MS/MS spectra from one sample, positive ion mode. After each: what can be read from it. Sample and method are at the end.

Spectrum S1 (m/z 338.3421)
55.0546 0.04
57.0703 0.11 = C4H9+
67.0545 0.04 = C5H7+
69.0701 0.14 = C5H9+
71.0858 0.09 = C5H11+
81.0700 0.12 = C6H9+
83.0856 0.23 = C6H11+
85.1013 0.06 = C6H13+
95.0856 0.15 = C7H11+
97.0650 0.05 = C6H9O+
97.1013 0.24 = C7H13+
100.0758 0.08 = C5H10NO+
107.0856 0.04 = C8H11+
109.1014 0.13 = C8H13+
111.0807 0.07 = C7H11O+
111.1170 0.15 = C8H15+
114.0915 0.10 = C6H12NO+
121.1013 0.10 = C9H13+
123.1169 0.08 = C9H15+
125.0962 0.07 = C8H13O+
125.1327 0.07 = C9H17+
128.1071 0.09 = C7H14NO+
135.1169 0.14 = C10H15+
137.1327 0.05 = C10H17+
139.1120 0.04 = C9H15O+
142.1227 0.06 = C8H16NO+
149.1326 0.13 = C11H17+
153.1276 0.04 = C10H17O+
156.1386 0.04 = C9H18NO+
163.1483 0.07 = C12H19+
170.1539 0.04 = C10H20NO+
177.1639 0.05 = C13H21+
226.2169 0.04 = C14H28NO+
303.3047 0.29 = C22H39+ loss of H2O + NH3
321.3154 0.38 = C22H41O+ loss of NH3
338.3419 1.00 = precursor
ID: FA 22:1 amide, C22H43NO, [M+H]+ (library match). Double-bond position and branching are not determined. (fatty acid amide).

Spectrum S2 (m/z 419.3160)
57.0703 0.40 = C4H9+
71.0858 1.00 = C5H11+
85.1013 0.61 = C6H13+
127.1478 0.08 = C9H19+
149.0235 1.00 = C8H5O3+
167.0339 0.05 = C8H7O4+
ID: Precursor ion composition C26H43O4+; no structure assigned.

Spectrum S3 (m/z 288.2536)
70.0655 0.03 = C4H8N+
88.0758 0.38 = C4H10NO+
106.0864 1.00 = C4H12NO2+
227.2006 0.21 = C14H27O2+ loss of C2H7NO
270.2426 0.06 = C16H32NO2+ loss of H2O
288.2539 0.24 = precursor
ID: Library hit: Lauryl diethanolamide; C16H33NO3; [M+H]+; CCCCCCCCCCCC(=O)N(CCO)CCO. Chain isomers are possible. Belongs to Lipids and lipid-like molecules / Fatty Acyls.

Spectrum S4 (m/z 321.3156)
57.0703 0.06 = C4H9+
67.0546 0.06 = C5H7+
69.0701 0.12 = C5H9+
78.0178 0.05
81.0700 0.10 = C6H9+
83.0857 0.07 = C6H11+
97.1013 0.35 = C7H13+
109.1016 0.09 = C8H13+
111.1174 0.07 = C8H15+
123.1166 0.07 = C9H15+
135.1173 0.10 = C10H15+
145.8788 0.06
210.9272 0.06
219.8093 0.06
285.7549 0.07
301.9175 0.06
303.3056 0.31 = C22H39+ loss of H2O
321.3156 1.00 = precursor
ID: Ion formula C22H41O+; adduct and structure open.

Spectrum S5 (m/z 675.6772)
55.0242 0.04
55.9153 0.04
57.9054 0.04
83.0858 0.06 = C6H11+
95.0858 0.07 = C7H11+
97.1016 0.07 = C7H13+
149.1326 0.06 = C11H17+
182.7904 0.05
219.8550 0.05
303.3054 0.20 = C22H39+
314.6857 0.06
321.3154 0.31 = C22H41O+
338.3419 1.00 = C22H44NO+
359.2805 0.06
ID: Ion formula C44H87N2O2+; adduct and structure open.

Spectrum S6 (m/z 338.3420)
57.0703 0.11 = C4H9+
67.0543 0.04 = C5H7+
69.0701 0.13 = C5H9+
71.0857 0.11 = C5H11+
81.0700 0.14 = C6H9+
83.0856 0.22 = C6H11+
85.1013 0.07 = C6H13+
95.0857 0.15 = C7H11+
97.0650 0.06 = C6H9O+
97.1013 0.25 = C7H13+
100.0759 0.08 = C5H10NO+
109.1014 0.12 = C8H13+
111.0806 0.07 = C7H11O+
111.1170 0.17 = C8H15+
114.0916 0.11 = C6H12NO+
121.1013 0.10 = C9H13+
123.1169 0.09 = C9H15+
125.0962 0.06 = C8H13O+
125.1325 0.06 = C9H17+
128.1071 0.09 = C7H14NO+
135.1169 0.14 = C10H15+
137.1327 0.05 = C10H17+
139.1121 0.04 = C9H15O+
142.1228 0.06 = C8H16NO+
149.1326 0.13 = C11H17+
156.1386 0.05 = C9H18NO+
163.1484 0.07 = C12H19+
170.1539 0.04 = C10H20NO+
177.1638 0.05 = C13H21+
184.1696 0.04 = C11H22NO+
198.1856 0.04 = C12H24NO+
240.2329 0.04 = C15H30NO+ loss of C7H14
254.2478 0.04 = C16H32NO+ loss of C6H12
303.3048 0.32 = C22H39+ loss of H2O + NH3
321.3154 0.39 = C22H41O+ loss of NH3
338.3419 1.00 = precursor
ID: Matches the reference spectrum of FA 22:1 amide: C22H43NO, ion [M+H]+.

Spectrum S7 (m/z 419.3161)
57.0703 0.36 = C4H9+
71.0858 0.84 = C5H11+
85.1013 0.53 = C6H13+
127.1487 0.05 = C9H19+
149.0236 1.00 = C8H5O3+
167.0340 0.04 = C8H7O4+
ID: Formula only (level 4): C26H42O4, [M+H]+.

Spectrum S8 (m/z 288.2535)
88.0758 0.47 = C4H10NO+
106.0864 1.00 = C4H12NO2+
227.2000 0.23 = C14H27O2+ loss of C2H7NO
270.2433 0.02 = C16H32NO2+ loss of H2O
288.2536 0.28 = precursor
ID: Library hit: Lauryl diethanolamide; C16H33NO3; [M+H]+; CCCCCCCCCCCC(=O)N(CCO)CCO. The spectrum does not place double bonds or branches.

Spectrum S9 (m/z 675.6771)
53.9458 0.05
74.9742 0.05
87.9179 0.06
87.9868 0.05
94.9202 0.05
95.0861 0.06 = C7H11+
97.1011 0.06 = C7H13+
109.1018 0.06 = C8H13+
111.1170 0.07 = C8H15+
178.9185 0.07
262.9961 0.06
303.3044 0.12 = C22H39+
314.2125 0.06
321.3158 0.41 = C22H41O+
338.3419 1.00 = C22H44NO+
378.2299 0.06
ID: Ion formula C44H87N2O2+; adduct and structure open.

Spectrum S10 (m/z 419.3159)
57.0703 0.35 = C4H9+
71.0857 0.96 = C5H11+
85.1013 0.55 = C6H13+
127.1482 0.07 = C9H19+
149.0235 1.00 = C8H5O3+
167.0341 0.06 = C8H7O4+
ID: Formula C26H42O4 ([M+H]+), rings plus double bonds: 6. No structure assigned.

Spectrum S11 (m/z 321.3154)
57.0703 0.05 = C4H9+
69.0702 0.06 = C5H9+
71.0857 0.04 = C5H11+
83.0857 0.25 = C6H11+
95.0856 0.09 = C7H11+
97.1015 0.17 = C7H13+
109.1010 0.08 = C8H13+
111.1170 0.07 = C8H15+
123.1170 0.04 = C9H15+
135.1171 0.04 = C10H15+
159.9838 0.04
289.0929 0.04
303.3052 0.20 = C22H39+ loss of H2O
321.3154 1.00 = precursor
ID: Ion formula C22H41O+; adduct and structure open.

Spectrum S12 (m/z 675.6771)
57.0704 0.04
59.0495 0.03
69.0700 0.04
81.0702 0.04 = C6H9+
83.0859 0.04 = C6H11+
85.1015 0.04
95.0854 0.05 = C7H11+
97.1014 0.06 = C7H13+
123.1168 0.05 = C9H15+
149.1327 0.07 = C11H17+
303.3040 0.08 = C22H39+
321.3150 0.28 = C22H41O+
338.3423 1.00 = C22H44NO+
520.1013 0.04
547.1797 0.04
ID: Ion formula C44H87N2O2+; adduct and structure open.

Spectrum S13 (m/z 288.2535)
70.0655 0.02 = C4H8N+
88.0758 0.51 = C4H10NO+
106.0864 1.00 = C4H12NO2+
227.2006 0.23 = C14H27O2+ loss of C2H7NO
270.2438 0.03 = C16H32NO2+ loss of H2O
288.2538 0.29 = precursor
ID: Level 2: Lauryl diethanolamide | C16H33NO3 | [M+H]+ | CCCCCCCCCCCC(=O)N(CCO)CCO Chain isomers are possible.

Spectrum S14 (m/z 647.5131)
59.0496 0.06 = C3H7O+
60.9289 0.04
116.8910 0.05
145.0864 0.04 = C7H13O3+
157.0785 0.04
182.2230 0.05
184.0735 1.00 = C5H15NO4P+
249.7408 0.05
284.7641 0.05
475.2222 0.04
498.7013 0.06
510.7803 0.05
643.9821 0.05
ID: [M+H]+ of SM 30:1;O2, C35H71N2O6P (rule-based lipid annotation).

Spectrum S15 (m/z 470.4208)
102.8898 0.02
106.0871 0.02
111.9457 0.02
130.1164 0.02
270.2428 1.00 = C16H32NO2+
288.2528 0.03
383.0034 0.02
ID: Ion C28H56NO4+, likely [M+H]+ of C28H55NO4; structure open. Likely class: Fatty Acyls.
Candidates for C28H55NO4 [M+H]+, with the chance of each: 0.43 2-[dodecanoyl(2-hydroxyethyl)amino]ethyl dodecanoate, CCCCCCCCCCCC(=O)OCCN(CCO)C(=O)CCCCCCCCCCC | 0.08 2-(2-dodecanoyloxyethylamino)ethyl dodecanoate, CCCCCCCCCCCC(=O)OCCNCCOC(=O)CCCCCCCCCCC | 0.49 something else

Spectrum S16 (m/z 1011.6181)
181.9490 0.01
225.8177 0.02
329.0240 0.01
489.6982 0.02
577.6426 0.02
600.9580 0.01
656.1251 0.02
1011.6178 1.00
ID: Unassigned.

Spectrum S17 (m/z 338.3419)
57.0703 0.12 = C4H9+
67.0545 0.04 = C5H7+
69.0701 0.14 = C5H9+
71.0858 0.11 = C5H11+
81.0701 0.12 = C6H9+
83.0857 0.22 = C6H11+
85.1014 0.07 = C6H13+
95.0857 0.15 = C7H11+
97.0650 0.05 = C6H9O+
97.1014 0.26 = C7H13+
100.0758 0.08 = C5H10NO+
107.0858 0.04 = C8H11+
109.1014 0.13 = C8H13+
111.0807 0.06 = C7H11O+
111.1170 0.17 = C8H15+
114.0915 0.11 = C6H12NO+
121.1014 0.10 = C9H13+
123.1169 0.09 = C9H15+
125.0964 0.05 = C8H13O+
125.1327 0.08 = C9H17+
128.1072 0.09 = C7H14NO+
135.1170 0.14 = C10H15+
137.1328 0.05 = C10H17+
139.1120 0.06 = C9H15O+
142.1229 0.06 = C8H16NO+
149.1326 0.12 = C11H17+
153.1276 0.04
156.1387 0.05 = C9H18NO+
163.1484 0.08 = C12H19+
170.1542 0.04 = C10H20NO+
177.1639 0.04 = C13H21+
184.1699 0.04 = C11H22NO+
198.1854 0.04 = C12H24NO+
303.3049 0.31 = C22H39+ loss of H2O + NH3
321.3154 0.40 = C22H41O+ loss of NH3
338.3420 1.00 = precursor
ID: FA 22:1 amide, C22H43NO, [M+H]+ (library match). Class: fatty acid amide.

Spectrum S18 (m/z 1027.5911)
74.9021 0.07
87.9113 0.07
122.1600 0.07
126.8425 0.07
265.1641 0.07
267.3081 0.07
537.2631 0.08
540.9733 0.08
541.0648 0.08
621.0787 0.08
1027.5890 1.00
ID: Not annotated.

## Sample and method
Sample origin: Homo sapiens
Instrument: Thermo Q Exactive Orbitrap
Preparation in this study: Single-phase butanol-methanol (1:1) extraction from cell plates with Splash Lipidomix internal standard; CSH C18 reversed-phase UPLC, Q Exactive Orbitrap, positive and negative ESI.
Extract: butanol-methanol (1:1)
Method: positive polarity, reversed-phase C18
Strain: LNCaP AI
Material: LNCaP AI cells
Sample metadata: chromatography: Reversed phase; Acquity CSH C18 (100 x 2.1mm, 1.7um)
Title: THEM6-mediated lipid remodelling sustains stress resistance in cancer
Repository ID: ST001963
